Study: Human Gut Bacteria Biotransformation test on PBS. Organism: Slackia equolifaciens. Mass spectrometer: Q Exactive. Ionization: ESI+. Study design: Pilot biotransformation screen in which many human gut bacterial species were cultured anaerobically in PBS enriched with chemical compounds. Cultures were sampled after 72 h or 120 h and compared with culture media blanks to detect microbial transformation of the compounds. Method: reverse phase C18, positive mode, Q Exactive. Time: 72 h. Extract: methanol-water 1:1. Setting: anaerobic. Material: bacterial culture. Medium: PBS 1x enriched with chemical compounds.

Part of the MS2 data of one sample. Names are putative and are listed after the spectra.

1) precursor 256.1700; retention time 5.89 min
strong (>30%): 167.086 [C13H11+ loss of C4H11NO]
medium (5-30%): 191.972 150.969 132.958
2) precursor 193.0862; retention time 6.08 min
strong (>30%): 193.086 [precursor] 175.075 [C11H11O2+ loss of H2O] 143.049 [C10H7O+ loss of CH6O2]
medium (5-30%): 161.060 [C10H9O2+ loss of CH4O] 115.054 [C9H7+ loss of C2H6O3]
weak (<5%): 160.052 151.075 [C9H11O2+ loss of C2H2O] 147.080 [C10H11O+ loss of CH2O2] 133.065 [C9H9O+ loss of C2H4O2] 105.070 [C8H9+ loss of C3H4O3]
3) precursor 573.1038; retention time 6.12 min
strong (>30%): 421.056 [C22H13O9+] 297.040 [C16H9O6+]
medium (5-30%): 451.066 [C23H15O10+] 411.072 [C21H15O9+] 393.060 [C21H13O8+] 379.045 [C20H11O8+] 367.047 365.030 361.035 351.050 [C19H11O7+] 327.047 325.035 [C17H9O7+] 311.055 [C17H11O6+] 299.054 [C16H11O6+] 281.045 [C16H9O5+] 163.039 [C9H7O3+] 153.019 [C7H5O4+] 137.023 [C7H5O3+] 135.044 [C8H7O2+] 132.854 123.044 [C7H7O2+] 83.013 [C4H3O2+] 74.059
weak (<5%): 181.957 169.010 94.125

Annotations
1 (256.1700): Ion formula C17H22NO+; adduct and structure open. Likely class: Benzene and substituted derivatives.
2 (193.0862): Ion formula C11H13O3+; adduct and structure open.
3 (573.1038): Likely formula C30H20O12 ([M+H]+, ion C30H21O12+).
Ranked candidates for C30H20O12 [M+H]+: O=C1CC(c2ccc(O)c(O)c2)Oc2c1c(O)cc(O)c2-c1cc(-c2cc(=O)c3c(O)cc(O)cc3o2)cc(O)c1O, p=7% | O=C1CC(c2ccc(O)c(O)c2)Oc2cc(O)c(-c3c(-c4cc(=O)c5c(O)cc(O)cc5o4)ccc(O)c3O)c(O)c21, p=3% | none of these, p=90%
